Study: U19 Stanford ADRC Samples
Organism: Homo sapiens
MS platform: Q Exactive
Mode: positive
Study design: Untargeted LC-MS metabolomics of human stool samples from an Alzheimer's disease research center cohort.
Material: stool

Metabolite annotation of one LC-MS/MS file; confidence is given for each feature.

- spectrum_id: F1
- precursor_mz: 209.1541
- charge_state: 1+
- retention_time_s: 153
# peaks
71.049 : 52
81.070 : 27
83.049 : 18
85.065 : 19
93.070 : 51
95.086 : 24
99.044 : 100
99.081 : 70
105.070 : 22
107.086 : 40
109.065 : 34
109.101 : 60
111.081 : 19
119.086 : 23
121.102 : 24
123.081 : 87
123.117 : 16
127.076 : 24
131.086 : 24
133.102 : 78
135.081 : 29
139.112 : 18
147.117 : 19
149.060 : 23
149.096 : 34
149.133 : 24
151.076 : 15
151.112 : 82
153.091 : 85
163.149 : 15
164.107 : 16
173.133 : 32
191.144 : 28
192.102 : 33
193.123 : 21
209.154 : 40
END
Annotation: The ion is C13H21O2+. Estimated probability 1.00.
Fragment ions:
  m/z 71.049 C4H7O+
  m/z 81.070 C6H9+
  m/z 83.049 C5H7O+
  m/z 85.065 C5H9O+
  m/z 93.070 C7H9+
  m/z 95.086 C7H11+
  m/z 99.044 C5H7O2+
  m/z 99.081 C6H11O+
  m/z 105.070 C8H9+
  m/z 107.086 C8H11+
  m/z 109.065 C7H9O+
  m/z 109.101 C8H13+
  m/z 111.081 C7H11O+ (loss of C6H10O)
  m/z 119.086 C9H11+ (loss of C4H10O2)
  m/z 121.102 C9H13+ (loss of C4H8O2)
  m/z 123.081 C8H11O+ (loss of C5H10O)
  m/z 123.117 C9H15+ (loss of C4H6O2)
  m/z 127.076 C7H11O2+ (loss of C6H10)
  m/z 131.086 C10H11+ (loss of C3H10O2)
  m/z 133.102 C10H13+ (loss of C3H8O2)
  m/z 135.081 C9H11O+ (loss of C4H10O)
  m/z 139.112 C9H15O+ (loss of C4H6O)
  m/z 147.117 C11H15+ (loss of C2H6O2)
  m/z 149.096 C10H13O+ (loss of C3H8O)
  m/z 149.133 C11H17+ (loss of C2H4O2)
  m/z 151.076 C9H11O2+ (loss of C4H10)
  m/z 151.112 C10H15O+ (loss of C3H6O)
  m/z 153.091 C9H13O2+ (loss of C4H8)
  m/z 163.149 C12H19+ (loss of CH2O2)
  m/z 173.133 C13H17+ (loss of 2 H2O)
  m/z 191.144 C13H19O+ (loss of H2O)
  m/z 193.123 C12H17O2+ (loss of CH4)
  m/z 209.154 C13H21O2+ (precursor)

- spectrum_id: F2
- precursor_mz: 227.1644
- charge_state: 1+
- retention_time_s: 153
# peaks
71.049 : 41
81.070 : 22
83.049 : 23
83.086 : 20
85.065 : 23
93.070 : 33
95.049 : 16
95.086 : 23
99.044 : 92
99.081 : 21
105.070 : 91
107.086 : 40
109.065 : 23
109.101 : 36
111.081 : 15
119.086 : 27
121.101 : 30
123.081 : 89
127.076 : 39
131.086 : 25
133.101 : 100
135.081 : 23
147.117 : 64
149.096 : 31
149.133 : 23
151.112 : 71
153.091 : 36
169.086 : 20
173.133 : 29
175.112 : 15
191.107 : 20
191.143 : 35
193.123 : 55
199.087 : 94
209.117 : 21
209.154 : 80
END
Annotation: C13H23O3+; most likely C13H22O3 as [M+H]+. No structure assigned. Estimated probability 0.95.
Fragment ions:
  m/z 71.049 C4H7O+
  m/z 81.070 C6H9+
  m/z 83.049 C5H7O+
  m/z 83.086 C6H11+
  m/z 85.065 C5H9O+
  m/z 93.070 C7H9+
  m/z 95.049 C6H7O+
  m/z 95.086 C7H11+
  m/z 99.044 C5H7O2+
  m/z 99.081 C6H11O+
  m/z 105.070 C8H9+
  m/z 107.086 C8H11+
  m/z 109.065 C7H9O+
  m/z 109.101 C8H13+
  m/z 111.081 C7H11O+
  m/z 119.086 C9H11+
  m/z 121.101 C9H13+
  m/z 123.081 C8H11O+
  m/z 127.076 C7H11O2+
  m/z 131.086 C10H11+ (loss of C3H12O3)
  m/z 133.101 C10H13+ (loss of C3H10O3)
  m/z 147.117 C11H15+ (loss of C2H8O3)
  m/z 149.096 C10H13O+ (loss of C3H10O2)
  m/z 149.133 C11H17+ (loss of C2H6O3)
  m/z 151.112 C10H15O+ (loss of C3H8O2)
  m/z 153.091 C9H13O2+ (loss of C4H10O)
  m/z 169.086 C9H13O3+ (loss of C4H10)
  m/z 173.133 C13H17+ (loss of 3 H2O)
  m/z 175.112 C12H15O+ (loss of CH8O2)
  m/z 191.143 C13H19O+ (loss of 2 H2O)
  m/z 193.123 C12H17O2+ (loss of CH6O)
  m/z 209.154 C13H21O2+ (loss of H2O)

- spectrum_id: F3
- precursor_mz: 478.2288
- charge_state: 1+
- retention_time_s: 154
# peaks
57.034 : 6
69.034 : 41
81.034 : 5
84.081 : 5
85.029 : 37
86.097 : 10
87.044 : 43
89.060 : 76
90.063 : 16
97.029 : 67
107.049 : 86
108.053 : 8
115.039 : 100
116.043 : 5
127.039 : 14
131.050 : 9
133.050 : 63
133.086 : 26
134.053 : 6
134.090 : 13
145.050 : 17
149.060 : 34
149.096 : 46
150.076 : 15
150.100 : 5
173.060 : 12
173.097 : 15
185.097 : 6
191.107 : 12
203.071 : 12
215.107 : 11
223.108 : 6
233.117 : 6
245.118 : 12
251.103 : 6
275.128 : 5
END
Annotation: The ion is C21H36NO11+. Class: Fatty Acyls. Estimated probability 1.00.
Fragment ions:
  m/z 57.034 C3H5O+
  m/z 69.034 C4H5O+
  m/z 81.034 C5H5O+
  m/z 85.029 C4H5O2+
  m/z 87.044 C4H7O2+
  m/z 89.060 C4H9O2+
  m/z 97.029 C5H5O2+
  m/z 107.049 C7H7O+
  m/z 115.039 C5H7O3+
  m/z 127.039 C6H7O3+
  m/z 131.050 C9H7O+
  m/z 133.050 C5H9O4+
  m/z 133.086 C6H13O3+
  m/z 145.050 C6H9O4+
  m/z 149.060 C9H9O2+
  m/z 149.096 C10H13O+
  m/z 150.076 C5H12NO4+
  m/z 173.060 C11H9O2+
  m/z 173.097 C12H13O+
  m/z 185.097 C13H13O+
  m/z 191.107 C12H15O2+
  m/z 203.071 C12H11O3+
  m/z 215.107 C14H15O2+
  m/z 233.117 C14H17O3+
  m/z 245.118 C15H17O3+

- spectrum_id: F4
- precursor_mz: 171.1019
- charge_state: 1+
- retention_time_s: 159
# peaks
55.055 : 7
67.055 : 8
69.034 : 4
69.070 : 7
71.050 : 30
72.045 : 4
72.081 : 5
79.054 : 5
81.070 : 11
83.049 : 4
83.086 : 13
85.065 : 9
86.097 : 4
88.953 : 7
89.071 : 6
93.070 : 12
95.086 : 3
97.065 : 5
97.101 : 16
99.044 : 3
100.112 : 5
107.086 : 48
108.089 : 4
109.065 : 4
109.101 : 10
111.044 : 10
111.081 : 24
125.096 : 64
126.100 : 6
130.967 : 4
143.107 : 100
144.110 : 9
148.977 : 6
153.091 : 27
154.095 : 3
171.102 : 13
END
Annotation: The ion is C9H15O3+. Estimated probability 1.00.
Fragment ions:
  m/z 55.055 C4H7+
  m/z 67.055 C5H7+
  m/z 69.070 C5H9+
  m/z 71.050 C4H7O+
  m/z 79.054 C6H7+ (loss of C3H8O3)
  m/z 81.070 C6H9+ (loss of C3H6O3)
  m/z 83.049 C5H7O+ (loss of C4H8O2)
  m/z 83.086 C6H11+ (loss of C3H4O3)
  m/z 85.065 C5H9O+ (loss of C4H6O2)
  m/z 93.070 C7H9+ (loss of C2H6O3)
  m/z 97.065 C6H9O+ (loss of C3H6O2)
  m/z 97.101 C7H13+ (loss of C2H2O3)
  m/z 107.086 C8H11+ (loss of CH2O2 + H2O)
  m/z 109.101 C8H13+ (loss of CH2O3)
  m/z 111.044 C6H7O2+ (loss of C3H8O)
  m/z 111.081 C7H11O+ (loss of C2H4O2)
  m/z 125.096 C8H13O+ (loss of CH2O2)
  m/z 143.107 C8H15O2+ (loss of CO)
  m/z 153.091 C9H13O2+ (loss of H2O)
  m/z 171.102 C9H15O3+ (precursor)

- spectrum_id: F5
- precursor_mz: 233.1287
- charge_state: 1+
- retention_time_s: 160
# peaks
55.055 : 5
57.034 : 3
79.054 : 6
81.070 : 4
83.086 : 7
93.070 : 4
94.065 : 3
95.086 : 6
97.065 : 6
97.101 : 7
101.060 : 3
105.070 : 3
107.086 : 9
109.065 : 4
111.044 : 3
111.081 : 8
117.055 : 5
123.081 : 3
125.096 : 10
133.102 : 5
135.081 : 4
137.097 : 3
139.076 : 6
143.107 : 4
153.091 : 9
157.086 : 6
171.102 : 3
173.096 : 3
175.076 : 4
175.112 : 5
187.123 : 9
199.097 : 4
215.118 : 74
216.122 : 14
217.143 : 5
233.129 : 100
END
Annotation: C13H17N2O2+; most likely C13H16N2O2 as [M+H]+. No structure assigned. Estimated probability 0.85.
Fragment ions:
  m/z 55.055 C4H7+
  m/z 79.054 C6H7+
  m/z 81.070 C6H9+
  m/z 83.086 C6H11+
  m/z 93.070 C7H9+
  m/z 94.065 C6H8N+
  m/z 95.086 C7H11+
  m/z 97.065 C6H9O+
  m/z 97.101 C7H13+
  m/z 101.060 C5H9O2+
  m/z 107.086 C8H11+
  m/z 109.065 C7H9O+
  m/z 111.044 C6H7O2+
  m/z 111.081 C7H11O+
  m/z 125.096 C8H13O+
  m/z 133.102 C10H13+
  m/z 135.081 C9H11O+ (loss of C4H6N2O)
  m/z 137.097 C9H13O+ (loss of C4H4N2O)
  m/z 139.076 C8H11O2+ (loss of C5H6N2)
  m/z 153.091 C9H13O2+ (loss of C4H4N2)
  m/z 173.096 C12H13O+ (loss of CH4N2O)
  m/z 175.076 C11H11O2+ (loss of C2H6N2)
  m/z 175.112 C12H15O+ (loss of CH2N2O)
  m/z 187.123 C12H15N2+ (loss of CH2O2)
  m/z 215.118 C13H15N2O+ (loss of H2O)
  m/z 233.129 C13H17N2O2+ (precursor)
Ranked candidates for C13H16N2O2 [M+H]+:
  Pirmagrel, O=C(O)CCCCCc1cccc2cncn12, p=44%
  4-(2-hydroxyethyl)-1,5-dimethyl-2-phenylpyrazol-3-one, Cc1c(CCO)c(=O)n(-c2ccccc2)n1C, p=11%
  something else, p=45%

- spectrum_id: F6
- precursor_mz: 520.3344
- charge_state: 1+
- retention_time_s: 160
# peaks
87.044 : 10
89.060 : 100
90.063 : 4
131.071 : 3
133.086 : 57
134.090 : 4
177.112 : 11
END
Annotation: Neutral formula C22H46O12 ([M+NH4]+); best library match undecaethylene glycol, SMILES O(CCOCCOCCOCCOCCO)CCOCCOCCOCCOCCOCCO. Regioisomers cannot be ruled out by MS2.
Fragment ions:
  m/z 87.044 C4H7O2+
  m/z 89.060 C4H9O2+ from *CCOCCO
  m/z 131.071 C6H11O3+
  m/z 133.086 C6H13O3+ from *CCOCCOCCO
  m/z 177.112 C8H17O4+ from *CCOCCOCCOCCO

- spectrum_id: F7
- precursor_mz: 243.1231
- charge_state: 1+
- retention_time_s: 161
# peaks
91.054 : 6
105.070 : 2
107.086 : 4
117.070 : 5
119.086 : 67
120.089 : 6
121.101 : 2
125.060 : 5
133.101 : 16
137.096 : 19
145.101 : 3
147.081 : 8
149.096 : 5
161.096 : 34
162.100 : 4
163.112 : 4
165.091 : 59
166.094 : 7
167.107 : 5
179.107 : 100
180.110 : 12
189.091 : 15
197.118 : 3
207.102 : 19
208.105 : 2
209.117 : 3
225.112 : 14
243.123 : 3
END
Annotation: The ion is C12H19O5+. Estimated probability 1.00.
Fragment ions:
  m/z 91.054 C7H7+
  m/z 107.086 C8H11+
  m/z 117.070 C9H9+
  m/z 119.086 C9H11+
  m/z 125.060 C7H9O2+
  m/z 133.101 C10H13+
  m/z 137.096 C9H13O+
  m/z 147.081 C10H11O+ (loss of C2H8O4)
  m/z 149.096 C10H13O+ (loss of C2H6O4)
  m/z 161.096 C11H13O+ (loss of CH6O4)
  m/z 163.112 C11H15O+ (loss of CH4O4)
  m/z 165.091 C10H13O2+ (loss of C2H6O3)
  m/z 167.107 C10H15O2+ (loss of C2H4O3)
  m/z 179.107 C11H15O2+ (loss of CH2O2 + H2O)
  m/z 189.091 C12H13O2+ (loss of 3 H2O)
  m/z 207.102 C12H15O3+ (loss of 2 H2O)
  m/z 225.112 C12H17O4+ (loss of H2O)
  m/z 243.123 C12H19O5+ (precursor)

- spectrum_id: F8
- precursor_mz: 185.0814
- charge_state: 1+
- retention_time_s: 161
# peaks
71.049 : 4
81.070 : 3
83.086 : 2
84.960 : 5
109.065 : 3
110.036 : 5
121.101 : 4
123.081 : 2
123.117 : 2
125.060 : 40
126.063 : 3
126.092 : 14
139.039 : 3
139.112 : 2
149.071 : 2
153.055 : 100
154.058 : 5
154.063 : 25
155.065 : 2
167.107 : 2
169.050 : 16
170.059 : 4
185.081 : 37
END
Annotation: C9H13O4+; most likely C9H12O4 as [M+H]+. No structure assigned. Estimated probability 0.99.
Fragment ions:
  m/z 71.049 C4H7O+
  m/z 125.060 C7H9O2+ (loss of C2H4O2)
  m/z 153.055 C8H9O3+ (loss of CH4O)
  m/z 154.063 C8H10O3+•
  m/z 169.050 C8H9O4+ (loss of CH4)
  m/z 185.081 C9H13O4+ (precursor)
Ranked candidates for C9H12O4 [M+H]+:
  2,4,5-trimethoxyphenol, COc1cc(OC)c(OC)cc1O, p=20%
  3,4,5-Trimethoxyphenol, COc1cc(O)cc(OC)c1OC, p=8%
  something else, p=72%
